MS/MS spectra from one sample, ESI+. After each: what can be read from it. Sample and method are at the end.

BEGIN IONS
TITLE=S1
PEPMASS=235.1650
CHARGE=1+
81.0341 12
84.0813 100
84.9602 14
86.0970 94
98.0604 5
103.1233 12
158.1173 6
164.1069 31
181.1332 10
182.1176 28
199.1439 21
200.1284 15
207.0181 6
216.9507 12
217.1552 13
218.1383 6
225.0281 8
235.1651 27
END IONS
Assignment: Likely formula C10H22N2O4 ([M+H]+, ion C10H23N2O4+). Class: Organooxygen compounds. Estimated probability 0.95. Eluted at 0.2 min.
Annotated peaks: 81.0341 C5H5O+; 84.0813 C5H10N+; 86.0970 C5H12N+; 98.0604 C5H8NO+; 103.1233 C5H15N2+; 158.1173 C8H16NO2+ (loss of C2H7NO2); 164.1069 C10H14NO+ (loss of H9NO3); 181.1332 C10H17N2O+ (loss of 3 H2O); 182.1176 C10H16NO2+ (loss of 2 H2O + NH3); 199.1439 C10H19N2O2+ (loss of 2 H2O); 200.1284 C10H18NO3+ (loss of H2O + NH3); 217.1552 C10H21N2O3+ (loss of H2O); 218.1383 C10H20NO4+ (loss of NH3); 235.1651 C10H23N2O4+ precursor
Structure candidates for C10H22N2O4 [M+H]+, most likely first: 0.39 1-(5-aminopentylamino)-3,4,5-trihydroxypentan-2-one, NCCCCCNCC(=O)C(O)C(O)CO; 0.03 NCCCCCNCC1OC(O)C(O)C1O (in silico); 0.58 other

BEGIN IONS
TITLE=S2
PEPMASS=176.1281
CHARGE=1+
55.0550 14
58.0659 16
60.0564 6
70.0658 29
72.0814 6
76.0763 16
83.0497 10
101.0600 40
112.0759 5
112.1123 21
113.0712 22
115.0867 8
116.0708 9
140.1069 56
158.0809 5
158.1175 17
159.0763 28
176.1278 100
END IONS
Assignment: Likely formula C8H17NO3 ([M+H]+, ion C8H18NO3+). Estimated probability 0.97. Eluted at 0.4 min.
Annotated peaks: 55.0550 C4H7+; 58.0659 C3H8N+; 70.0658 C4H8N+; 72.0814 C4H10N+; 76.0763 C3H10NO+; 83.0497 C5H7O+ (loss of C3H11NO2); 101.0600 C5H9O2+ (loss of C3H9NO); 112.0759 C6H10NO+ (loss of C2H8O2); 112.1123 C7H14N+ (loss of CH2O2 + H2O); 116.0708 C5H10NO2+ (loss of C3H8O); 140.1069 C8H14NO+ (loss of 2 H2O); 158.1175 C8H16NO2+ (loss of H2O); 176.1278 C8H18NO3+ precursor
Structure candidates for C8H17NO3 [M+H]+, most likely first: 0.33 5-(2-hydroxypropylamino)pentanoic acid, CC(O)CNCCCCC(=O)O; 0.06 5-(1-hydroxypropan-2-ylamino)pentanoic acid, CC(CO)NCCCCC(=O)O; 0.61 other

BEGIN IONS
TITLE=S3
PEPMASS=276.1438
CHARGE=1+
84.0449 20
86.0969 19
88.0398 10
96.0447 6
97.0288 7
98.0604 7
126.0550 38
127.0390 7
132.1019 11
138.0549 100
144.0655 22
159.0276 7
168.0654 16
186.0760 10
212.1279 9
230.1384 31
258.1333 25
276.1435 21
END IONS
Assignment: Ion formula C12H22NO6+; adduct and structure open. Class: Carboxylic acids and derivatives. Estimated probability 1.00. Eluted at 0.4 min.
Annotated peaks: 84.0449 C4H6NO+; 86.0969 C5H12N+; 88.0398 C3H6NO2+; 96.0447 C5H6NO+; 97.0288 C5H5O2+; 98.0604 C5H8NO+; 126.0550 C6H8NO2+; 127.0390 C6H7O3+; 132.1019 C6H14NO2+; 138.0549 C7H8NO2+; 144.0655 C6H10NO3+; 186.0760 C8H12NO4+ (loss of C4H10O2); 212.1279 C11H18NO3+ (loss of CH2O2 + H2O); 230.1384 C11H20NO4+ (loss of CH2O2); 258.1333 C12H20NO5+ (loss of H2O); 276.1435 C12H22NO6+ precursor
Structure candidates for C12H23NO7 [M+H-H2O]+, most likely first: 0.25 CC(C)CC(NC(C=O)C(O)C(O)C(O)CO)C(=O)O; 0.06 CC(C)CC(NCC(=O)C(O)C(O)C(O)CO)C(=O)O; 0.69 other

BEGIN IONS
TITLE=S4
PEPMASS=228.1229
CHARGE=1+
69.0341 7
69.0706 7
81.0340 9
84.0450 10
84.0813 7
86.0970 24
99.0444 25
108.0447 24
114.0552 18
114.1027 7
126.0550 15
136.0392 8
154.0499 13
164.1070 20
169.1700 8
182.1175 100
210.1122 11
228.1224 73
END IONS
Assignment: Ion formula C11H18NO4+; adduct and structure open. Class: Carboxylic acids and derivatives. Estimated probability 1.00. Eluted at 0.4 min.
Annotated peaks: 69.0341 C4H5O+; 69.0706 C5H9+; 81.0340 C5H5O+; 84.0450 C4H6NO+; 84.0813 C5H10N+; 86.0970 C5H12N+; 99.0444 C5H7O2+; 108.0447 C6H6NO+; 114.0552 C5H8NO2+; 126.0550 C6H8NO2+; 154.0499 C7H8NO3+ (loss of C4H10O); 164.1070 C10H14NO+ (loss of CH2O2 + H2O); 182.1175 C10H16NO2+ (loss of CH2O2); 210.1122 C11H16NO3+ (loss of H2O); 228.1224 C11H18NO4+ precursor

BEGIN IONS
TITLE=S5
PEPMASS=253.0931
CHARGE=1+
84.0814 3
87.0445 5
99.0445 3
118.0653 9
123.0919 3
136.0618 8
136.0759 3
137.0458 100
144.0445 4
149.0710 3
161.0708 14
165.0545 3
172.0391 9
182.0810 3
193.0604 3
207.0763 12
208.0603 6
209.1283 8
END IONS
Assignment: Likely formula C10H12N4O4 ([M+H]+, ion C10H13N4O4+). Estimated probability 0.97. Eluted at 0.4 min.
Annotated peaks: 87.0445 C4H7O2+; 118.0653 C8H8N+; 137.0458 C5H5N4O+; 144.0445 C9H6NO+; 161.0708 C9H9N2O+ (loss of CH4N2O3)
Structure candidates for C10H12N4O4 [M+H]+, most likely first: 0.17 Deoxyinosine, O=c1[nH]cnc2c1ncn2C1CC(O)C(CO)O1; 0.83 other

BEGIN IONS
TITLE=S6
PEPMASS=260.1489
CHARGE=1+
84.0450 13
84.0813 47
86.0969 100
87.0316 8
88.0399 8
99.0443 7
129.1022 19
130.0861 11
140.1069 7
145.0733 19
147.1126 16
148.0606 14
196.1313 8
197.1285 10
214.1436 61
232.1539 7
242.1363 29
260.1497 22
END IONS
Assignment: Ion formula probably C12H22NO5+. Estimated probability 0.74. Eluted at 0.5 min.
Annotated peaks: 84.0450 C4H6NO+; 84.0813 C5H10N+; 86.0969 C5H12N+; 88.0399 C3H6NO2+; 99.0443 C5H7O2+; 130.0861 C6H12NO2+; 140.1069 C8H14NO+; 148.0606 C5H10NO4+; 214.1436 C11H20NO3+ (loss of CH2O2); 232.1539 C11H22NO4+ (loss of CO); 260.1497 C12H22NO5+ precursor

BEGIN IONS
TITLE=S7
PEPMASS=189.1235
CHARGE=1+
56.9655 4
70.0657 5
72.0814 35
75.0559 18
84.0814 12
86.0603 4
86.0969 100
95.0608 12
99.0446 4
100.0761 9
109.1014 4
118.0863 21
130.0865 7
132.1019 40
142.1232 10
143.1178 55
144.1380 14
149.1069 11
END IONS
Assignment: [M+H]+ of C8H16N2O3. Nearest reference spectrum Gly-Ile, O=C(CN)NC(C(=O)O)C(C)CC; the fit is partial, so an isomer is as likely. (Organic acids and derivatives / Carboxylic acids and derivatives). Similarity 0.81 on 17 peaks. Eluted at 0.5 min.
Annotated peaks: 70.0657 C4H8N+; 72.0814 C4H10N+; 75.0559 C2H7N2O+; 84.0814 C5H10N+; 86.0603 C4H8NO+; 86.0969 C5H12N+; 118.0863 C5H12NO2+ (loss of C3H5NO); 130.0865 C6H12NO2+ (loss of C2H5NO); 132.1019 C6H14NO2+ (loss of C2H3NO); 143.1178 C7H15N2O+ (loss of CH2O2)

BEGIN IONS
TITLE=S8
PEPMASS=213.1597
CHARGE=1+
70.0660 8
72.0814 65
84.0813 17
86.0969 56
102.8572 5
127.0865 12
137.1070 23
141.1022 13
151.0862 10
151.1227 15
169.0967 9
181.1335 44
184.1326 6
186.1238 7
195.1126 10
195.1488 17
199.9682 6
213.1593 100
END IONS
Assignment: Ion formula C11H21N2O2+; adduct and structure open. Estimated probability 1.00. Eluted at 0.6 min.
Annotated peaks: 70.0660 C4H8N+; 72.0814 C4H10N+; 84.0813 C5H10N+; 86.0969 C5H12N+; 127.0865 C6H11N2O+ (loss of C5H10O); 137.1070 C8H13N2+ (loss of C3H8O2); 141.1022 C7H13N2O+ (loss of C4H8O); 151.0862 C8H11N2O+ (loss of C3H10O); 151.1227 C9H15N2+ (loss of C2H6O2); 169.0967 C8H13N2O2+ (loss of C3H8); 181.1335 C10H17N2O+ (loss of CH4O); 184.1326 C10H18NO2+ (loss of CH3N); 195.1488 C11H19N2O+ (loss of H2O); 213.1593 C11H21N2O2+ precursor

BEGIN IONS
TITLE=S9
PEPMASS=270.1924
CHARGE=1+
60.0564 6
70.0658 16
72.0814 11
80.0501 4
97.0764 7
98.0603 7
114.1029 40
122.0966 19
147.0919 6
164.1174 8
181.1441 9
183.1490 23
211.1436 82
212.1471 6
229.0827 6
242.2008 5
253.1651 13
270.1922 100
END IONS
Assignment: Likely formula C12H23N5O2 ([M+H]+, ion C12H24N5O2+). Estimated probability 0.78. Eluted at 0.7 min.
Annotated peaks: 70.0658 C4H8N+; 72.0814 C4H10N+; 80.0501 C5H6N+; 97.0764 C5H9N2+; 98.0603 C5H8NO+; 114.1029 C5H12N3+; 122.0966 C8H12N+; 147.0919 C9H11N2+; 181.1441 C9H17N4+ (loss of C3H7NO2); 183.1490 C10H19N2O+ (loss of C2H5N3O); 211.1436 C11H19N2O2+ (loss of CH5N3); 253.1651 C12H21N4O2+ (loss of NH3); 270.1922 C12H24N5O2+ precursor
Structure candidates for C12H23N5O2 [M+H]+, most likely first: 0.14 cyclo(L-Leu-Arg), CC(C)CC1NC(=O)C(CCCNC(=N)N)NC1=O; 0.86 other

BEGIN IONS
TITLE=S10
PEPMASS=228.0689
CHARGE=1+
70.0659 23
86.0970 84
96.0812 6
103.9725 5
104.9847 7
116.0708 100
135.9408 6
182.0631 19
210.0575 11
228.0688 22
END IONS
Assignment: Likely formula C10H13NO3S ([M+H]+, ion C10H14NO3S+). Class: Carboxylic acids and derivatives. Estimated probability 0.88. Eluted at 0.8 min.
Annotated peaks: 70.0659 C4H8N+; 96.0812 C6H10N+; 116.0708 C5H10NO2+; 182.0631 C9H12NOS+ (loss of CH2O2); 228.0688 C10H14NO3S+ precursor
Structure candidates for C10H13NO3S [M+H]+, most likely first: 0.18 O=C(O)C1CCCN1C(=O)C1CC=CS1 (in silico); 0.82 other

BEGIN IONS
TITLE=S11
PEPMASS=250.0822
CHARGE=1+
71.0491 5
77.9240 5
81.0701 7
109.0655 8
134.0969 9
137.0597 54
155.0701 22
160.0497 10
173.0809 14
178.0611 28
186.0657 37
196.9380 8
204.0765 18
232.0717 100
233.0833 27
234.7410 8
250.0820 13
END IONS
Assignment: Ion formula C11H12N3O4+; adduct and structure open. Estimated probability 0.98. Eluted at 1.0 min.
Annotated peaks: 71.0491 C4H7O+; 81.0701 C6H9+; 109.0655 C7H9O+; 134.0969 C9H12N+; 137.0597 C8H9O2+; 155.0701 C8H11O3+ (loss of C3HN3O); 178.0611 C8H8N3O2+ (loss of C3H4O2); 186.0657 C10H8N3O+ (loss of CH2O2 + H2O); 204.0765 C10H10N3O2+ (loss of CH2O2); 232.0717 C11H10N3O3+ (loss of H2O); 250.0820 C11H12N3O4+ precursor

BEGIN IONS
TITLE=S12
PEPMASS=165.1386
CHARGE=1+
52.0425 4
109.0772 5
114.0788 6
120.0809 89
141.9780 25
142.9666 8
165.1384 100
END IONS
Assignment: Likely formula C10H16N2 ([M+H]+, ion C10H17N2+). Estimated probability 0.92. Eluted at 1.6 min.
Annotated peaks: 120.0809 C8H10N+ (loss of C2H7N); 165.1384 C10H17N2+ precursor

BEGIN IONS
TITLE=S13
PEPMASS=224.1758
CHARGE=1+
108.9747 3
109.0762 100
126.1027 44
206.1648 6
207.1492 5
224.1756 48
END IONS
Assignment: Likely formula C12H21N3O ([M+H]+, ion C12H22N3O+). Estimated probability 0.99. Eluted at 2.0 min.
Annotated peaks: 109.0762 C6H9N2+; 126.1027 C6H12N3+ (loss of C6H10O); 206.1648 C12H20N3+ (loss of H2O); 207.1492 C12H19N2O+ (loss of NH3); 224.1756 C12H22N3O+ precursor

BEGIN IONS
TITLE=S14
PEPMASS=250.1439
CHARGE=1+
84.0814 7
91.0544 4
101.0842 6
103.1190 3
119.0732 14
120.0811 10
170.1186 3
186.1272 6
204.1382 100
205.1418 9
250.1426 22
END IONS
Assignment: Ion formula C14H20NO3+; adduct and structure open. Class: Carboxylic acids and derivatives. Estimated probability 0.99. Eluted at 2.1 min.
Annotated peaks: 84.0814 C5H10N+; 119.0732 C8H9N+•; 120.0811 C8H10N+; 186.1272 C13H16N+ (loss of CH2O2 + H2O); 204.1382 C13H18NO+ (loss of CH2O2); 250.1426 C14H20NO3+ precursor

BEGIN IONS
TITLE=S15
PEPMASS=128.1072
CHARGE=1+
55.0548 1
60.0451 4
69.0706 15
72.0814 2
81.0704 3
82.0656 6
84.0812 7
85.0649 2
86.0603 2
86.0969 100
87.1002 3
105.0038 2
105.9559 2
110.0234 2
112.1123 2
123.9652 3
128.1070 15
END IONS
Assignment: Ion formula C7H14NO+; adduct and structure open. Estimated probability 0.99. Eluted at 2.2 min.
Annotated peaks: 60.0451 C2H6NO+ (loss of C5H8); 69.0706 C5H9+ (loss of C2H5NO); 82.0656 C5H8N+ (loss of C2H6O); 84.0812 C5H10N+ (loss of C2H4O); 86.0969 C5H12N+ (loss of C2H2O); 128.1070 C7H14NO+ precursor
Structure candidates for C7H13NO [M+H]+, most likely first: 0.30 N-pent-4-enylacetamide, C=CCCCNC(C)=O; 0.03 N-[(E)-pent-2-en-2-yl]acetamide, CCC=C(C)NC(C)=O; 0.67 other

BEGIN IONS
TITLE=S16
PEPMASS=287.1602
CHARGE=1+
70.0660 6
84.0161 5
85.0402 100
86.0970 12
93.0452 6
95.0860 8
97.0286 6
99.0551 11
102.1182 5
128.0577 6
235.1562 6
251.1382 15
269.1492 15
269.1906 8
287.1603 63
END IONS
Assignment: Ion formula probably C13H23N2O5+. Estimated probability 0.72. Eluted at 2.6 min.
Annotated peaks: 70.0660 C4H8N+; 85.0402 C3H5N2O+; 86.0970 C5H12N+; 93.0452 C5H5N2+; 95.0860 C7H11+; 97.0286 C5H5O2+; 99.0551 C4H7N2O+; 251.1382 C13H19N2O3+ (loss of 2 H2O); 269.1492 C13H21N2O4+ (loss of H2O); 287.1603 C13H23N2O5+ precursor

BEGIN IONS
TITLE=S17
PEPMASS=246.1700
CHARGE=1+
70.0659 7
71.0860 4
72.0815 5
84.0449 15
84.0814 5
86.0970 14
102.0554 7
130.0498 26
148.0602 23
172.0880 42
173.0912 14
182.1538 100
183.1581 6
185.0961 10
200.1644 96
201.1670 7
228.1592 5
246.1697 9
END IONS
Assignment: Ion formula C12H24NO4+; adduct and structure open. Class: Carboxylic acids and derivatives. Estimated probability 1.00. Eluted at 2.8 min.
Annotated peaks: 70.0659 C4H8N+; 72.0815 C4H10N+; 84.0449 C4H6NO+; 84.0814 C5H10N+; 86.0970 C5H12N+; 102.0554 C4H8NO2+; 130.0498 C5H8NO3+; 148.0602 C5H10NO4+ (loss of C7H14); 182.1538 C11H20NO+ (loss of CH2O2 + H2O); 200.1644 C11H22NO2+ (loss of CH2O2); 228.1592 C12H22NO3+ (loss of H2O); 246.1697 C12H24NO4+ precursor

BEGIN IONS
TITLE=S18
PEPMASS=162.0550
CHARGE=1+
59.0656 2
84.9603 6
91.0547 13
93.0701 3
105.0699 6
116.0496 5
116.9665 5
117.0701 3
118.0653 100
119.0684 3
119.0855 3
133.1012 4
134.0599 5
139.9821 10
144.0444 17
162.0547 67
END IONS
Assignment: Indole-3-carboxylic acid, C9H7NO2, [M+H]+, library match (level 2). SMILES O=C(O)c1c[nH]c2ccccc12. (Organoheterocyclic compounds / Indoles and derivatives). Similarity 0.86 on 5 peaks. Eluted at 2.9 min.
Annotated peaks: 91.0547 C7H7+ (loss of C2HNO2); 116.0496 C8H6N+ (loss of CH2O2); 118.0653 C8H8N+ (loss of CO2); 134.0599 C8H8NO+ (loss of CO); 144.0444 C9H6NO+ (loss of H2O); 162.0547 C9H8NO2+ precursor

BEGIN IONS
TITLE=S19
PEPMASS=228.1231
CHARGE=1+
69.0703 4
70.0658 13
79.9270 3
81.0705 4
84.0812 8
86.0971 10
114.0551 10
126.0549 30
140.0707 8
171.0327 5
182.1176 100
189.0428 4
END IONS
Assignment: Likely formula C11H17NO4 ([M+H]+, ion C11H18NO4+). Class: Carboxylic acids and derivatives. Estimated probability 0.95. Eluted at 3.2 min.
Annotated peaks: 70.0658 C4H8N+; 84.0812 C5H10N+; 86.0971 C5H12N+; 114.0551 C5H8NO2+; 126.0549 C6H8NO2+; 140.0707 C7H10NO2+ (loss of C4H8O2); 182.1176 C10H16NO2+ (loss of CH2O2)
Structure candidates for C11H17NO4 [M+H]+, most likely first: 0.14 2-(2,6-dioxopiperidin-1-yl)-4-methylpentanoic acid, CC(C)CC(C(=O)O)N1C(=O)CCCC1=O; 0.14 2-(2,6-dioxopiperidin-1-yl)-3-methylpentanoic acid, CCC(C)C(C(=O)O)N1C(=O)CCCC1=O; 0.08 2-(2,6-dioxopiperidin-1-yl)hexanoic acid, CCCCC(C(=O)O)N1C(=O)CCCC1=O; 0.64 other

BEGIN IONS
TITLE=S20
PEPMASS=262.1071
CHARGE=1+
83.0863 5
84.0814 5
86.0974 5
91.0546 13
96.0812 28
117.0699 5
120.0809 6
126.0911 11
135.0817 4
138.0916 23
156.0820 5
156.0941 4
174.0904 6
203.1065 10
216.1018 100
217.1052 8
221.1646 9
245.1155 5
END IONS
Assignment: Likely formula C14H15NO4 ([M+H]+, ion C14H16NO4+). Estimated probability 0.71. Eluted at 3.5 min.
Annotated peaks: 83.0863 C6H11+; 84.0814 C5H10N+; 91.0546 C7H7+; 96.0812 C6H10N+; 117.0699 C9H9+; 120.0809 C8H10N+; 126.0911 C7H12NO+; 138.0916 C8H12NO+; 203.1065 C13H15O2+ (loss of CHNO2); 216.1018 C13H14NO2+ (loss of CH2O2)

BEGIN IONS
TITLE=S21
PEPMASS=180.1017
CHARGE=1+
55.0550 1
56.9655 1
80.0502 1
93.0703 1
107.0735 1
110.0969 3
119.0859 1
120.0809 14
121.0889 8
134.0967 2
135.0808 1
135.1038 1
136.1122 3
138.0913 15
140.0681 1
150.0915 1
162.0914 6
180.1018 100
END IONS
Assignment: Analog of Methyl nicotinate (COC(=O)c1cccnc1); mass difference +42.0470, +C3H6. Likely C10H13NO2, observed as [M+H]+. The formula is firmer than the structure. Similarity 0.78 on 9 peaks. Eluted at 3.6 min.
Annotated peaks: 80.0502 C5H6N+; 93.0703 C7H9+ (loss of C3H5NO2); 110.0969 C7H12N+ (loss of C3H2O2); 120.0809 C8H10N+ (loss of C2H4O2); 121.0889 C8H11N+•; 134.0967 C9H12N+ (loss of CH2O2); 136.1122 C9H14N+ (loss of CO2); 138.0913 C8H12NO+ (loss of C2H2O); 150.0915 C9H12NO+ (loss of CH2O); 180.1018 C10H14NO2+ precursor

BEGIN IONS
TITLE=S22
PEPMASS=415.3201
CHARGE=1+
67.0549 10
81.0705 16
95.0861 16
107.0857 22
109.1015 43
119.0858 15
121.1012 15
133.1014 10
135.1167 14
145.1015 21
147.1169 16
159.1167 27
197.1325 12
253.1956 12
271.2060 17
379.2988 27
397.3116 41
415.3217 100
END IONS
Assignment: Level 3: related to the [M+H-2H2O]+ ion of Muricholic acid, CC(CCC(=O)O)C1CCC2C3C(O)C(O)C4CC(O)CCC4(C)C3CCC12C, with +C3H6 (+42.0470 Da). Ion formula C27H43O3+. Treat the relationship as a lead only. Eluted at 3.6 min.
Annotated peaks: 67.0549 C5H7+; 81.0705 C6H9+; 95.0861 C7H11+; 107.0857 C8H11+; 109.1015 C8H13+; 119.0858 C9H11+; 121.1012 C9H13+; 133.1014 C10H13+; 135.1167 C10H15+; 145.1015 C11H13+; 147.1169 C11H15+; 159.1167 C12H15+; 379.2988 C27H39O+ (loss of 2 H2O); 397.3116 C27H41O2+ (loss of H2O); 415.3217 C27H43O3+ precursor

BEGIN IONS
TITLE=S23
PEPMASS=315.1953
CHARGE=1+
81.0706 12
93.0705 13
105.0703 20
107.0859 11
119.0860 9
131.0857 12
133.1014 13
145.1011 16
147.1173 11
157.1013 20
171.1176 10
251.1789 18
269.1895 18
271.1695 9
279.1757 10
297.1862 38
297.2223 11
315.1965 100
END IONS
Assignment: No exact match. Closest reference: a known compound, C=C1CCC2C(C)(C(=O)O)CCCC2(C)C1CCC(=CCO)CO ([M+H-H2O]+ 319.2268), shifted by -4.0313 (-H4). That gives C20H27O3+. The link is tentative. Eluted at 3.8 min.
Annotated peaks: 81.0706 C6H9+; 93.0705 C7H9+; 105.0703 C8H9+; 107.0859 C8H11+; 119.0860 C9H11+; 131.0857 C10H11+; 133.1014 C10H13+; 145.1011 C11H13+; 147.1173 C11H15+; 157.1013 C12H13+; 171.1176 C13H15+; 251.1789 C19H23+ (loss of CH2O2 + H2O); 269.1895 C19H25O+ (loss of CH2O2); 279.1757 C20H23O+ (loss of 2 H2O); 297.1862 C20H25O2+ (loss of H2O); 315.1965 C20H27O3+ precursor

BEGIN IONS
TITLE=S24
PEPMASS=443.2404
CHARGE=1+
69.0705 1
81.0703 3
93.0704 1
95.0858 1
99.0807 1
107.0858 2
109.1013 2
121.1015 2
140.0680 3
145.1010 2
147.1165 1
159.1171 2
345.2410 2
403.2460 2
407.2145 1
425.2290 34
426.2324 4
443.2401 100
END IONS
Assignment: Likely formula C24H36O6 ([M+Na]+, ion C24H36NaO6+). Estimated probability 0.94. Eluted at 4.0 min.
Annotated peaks: 81.0703 C6H9+; 93.0704 C7H9+; 95.0858 C7H11+; 107.0858 C8H11+; 109.1013 C8H13+; 121.1015 C9H13+; 145.1010 C11H13+; 159.1171 C12H15+; 345.2410 C20H34NaO3+ (loss of C4H2O3); 425.2290 C24H34NaO5+ (loss of H2O); 443.2401 C24H36NaO6+ precursor

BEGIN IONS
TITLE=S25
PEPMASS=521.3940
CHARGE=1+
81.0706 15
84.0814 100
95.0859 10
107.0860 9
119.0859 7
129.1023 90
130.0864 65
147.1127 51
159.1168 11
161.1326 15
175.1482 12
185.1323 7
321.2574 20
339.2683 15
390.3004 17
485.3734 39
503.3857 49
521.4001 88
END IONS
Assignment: [M+H]+ of Lys-HDCA (C30H52N2O5); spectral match. CC12CCC(O)CC1C(O)CC1C3CCC(C(C)CCC(=O)NC(CCCCN)C(=O)O)C3(C)CCC12 The spectrum does not separate it from Lys-CDCA (CC(CCC(=O)NC(CCCCN)C(=O)O)C1CCC2C3C(O)CC4CC(O)CCC4(C)C3CCC12C). Eluted at 4.0 min.
Annotated peaks: 81.0706 C6H9+; 84.0814 C5H10N+; 95.0859 C7H11+; 107.0860 C8H11+; 119.0859 C9H11+; 129.1023 C6H13N2O+; 130.0864 C6H12NO2+; 147.1127 C6H15N2O2+; 159.1168 C12H15+; 161.1326 C12H17+; 175.1482 C13H19+; 185.1323 C14H17+; 485.3734 C30H49N2O3+ (loss of 2 H2O); 503.3857 C30H51N2O4+ (loss of H2O); 521.4001 C30H53N2O5+ precursor

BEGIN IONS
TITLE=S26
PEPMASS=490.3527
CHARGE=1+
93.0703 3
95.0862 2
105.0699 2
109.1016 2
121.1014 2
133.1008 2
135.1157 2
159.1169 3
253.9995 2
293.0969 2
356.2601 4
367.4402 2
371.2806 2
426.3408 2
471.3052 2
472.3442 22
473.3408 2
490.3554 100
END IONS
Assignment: Ion formula C29H48NO5+; adduct and structure open. Estimated probability 0.99. Eluted at 4.3 min.
Annotated peaks: 93.0703 C7H9+; 95.0862 C7H11+; 105.0699 C8H9+; 109.1016 C8H13+; 121.1014 C9H13+; 133.1008 C10H13+; 159.1169 C12H15+; 356.2601 C23H34NO2+; 371.2806 C21H39O5+; 472.3442 C29H46NO4+ (loss of H2O); 490.3554 C29H48NO5+ precursor

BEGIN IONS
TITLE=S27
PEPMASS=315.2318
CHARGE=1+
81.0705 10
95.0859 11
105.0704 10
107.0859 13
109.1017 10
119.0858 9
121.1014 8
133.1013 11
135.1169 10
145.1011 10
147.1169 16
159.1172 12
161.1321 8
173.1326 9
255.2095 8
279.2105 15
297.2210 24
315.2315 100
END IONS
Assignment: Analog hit: pregnenolone | CC(=O)C1CCC2C3CC=C4CC(O)CCC4(C)C3CCC12C | [M+H]+ | delta -2.0157 | -H2. Ion C21H31O2+, neutral C21H30O2. Reads as two fewer hydrogens (one more ring or double bond). The scaffold is a hypothesis. Eluted at 4.3 min.
Annotated peaks: 81.0705 C6H9+; 95.0859 C7H11+; 105.0704 C8H9+; 107.0859 C8H11+; 109.1017 C8H13+; 119.0858 C9H11+; 121.1014 C9H13+; 133.1013 C10H13+; 135.1169 C10H15+; 145.1011 C11H13+; 147.1169 C11H15+; 159.1172 C12H15+; 161.1321 C12H17+; 173.1326 C13H17+; 279.2105 C21H27+ (loss of 2 H2O); 297.2210 C21H29O+ (loss of H2O); 315.2315 C21H31O2+ precursor

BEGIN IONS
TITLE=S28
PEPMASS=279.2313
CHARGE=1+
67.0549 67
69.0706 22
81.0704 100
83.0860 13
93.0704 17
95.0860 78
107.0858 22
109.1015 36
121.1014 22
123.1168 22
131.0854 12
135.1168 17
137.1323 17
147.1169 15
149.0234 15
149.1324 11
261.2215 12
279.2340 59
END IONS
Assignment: C18H32O3, seen as [M+H-H2O]+: FA 18:2;O. Belongs to fatty acid. Eluted at 4.5 min.
Annotated peaks: 67.0549 C5H7+; 69.0706 C5H9+; 81.0704 C6H9+; 83.0860 C6H11+; 93.0704 C7H9+; 95.0860 C7H11+; 107.0858 C8H11+; 109.1015 C8H13+; 121.1014 C9H13+; 123.1168 C9H15+; 131.0854 C10H11+; 135.1168 C10H15+; 137.1323 C10H17+; 147.1169 C11H15+; 149.1324 C11H17+; 261.2215 C18H29O+ (loss of H2O); 279.2340 C18H31O2+ precursor

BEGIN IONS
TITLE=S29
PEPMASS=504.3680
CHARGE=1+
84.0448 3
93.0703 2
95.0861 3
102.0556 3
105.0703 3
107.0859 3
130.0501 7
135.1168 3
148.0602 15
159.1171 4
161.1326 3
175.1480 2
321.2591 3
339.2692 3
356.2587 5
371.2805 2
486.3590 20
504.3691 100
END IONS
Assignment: Ion formula C30H50NO5+; adduct and structure open. Estimated probability 0.98. Eluted at 4.5 min.
Annotated peaks: 84.0448 C4H6NO+; 93.0703 C7H9+; 95.0861 C7H11+; 102.0556 C4H8NO2+; 105.0703 C8H9+; 107.0859 C8H11+; 130.0501 C5H8NO3+; 135.1168 C10H15+; 148.0602 C5H10NO4+; 159.1171 C12H15+; 161.1326 C12H17+; 175.1480 C13H19+; 339.2692 C24H35O+; 356.2587 C23H34NO2+; 371.2805 C21H39O5+; 486.3590 C30H48NO4+ (loss of H2O); 504.3691 C30H50NO5+ precursor

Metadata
Source: Rattus norvegicus
Instrument: Q Exactive
Sample metadata: latitude and longitude as deposited: 42.06 N, 87.67 W; material: feces; strain: Sprague Dawley; treatment: prebiotic diet (GOS and polydextrose); sleep: sleep deprivation; extract: methanol-water methanol-water (1:1); method: C18 reverse phase, positive mode, Q Exactive; time: time point 3
Data set: ONR Primary - Stool and Plasma
Keywords: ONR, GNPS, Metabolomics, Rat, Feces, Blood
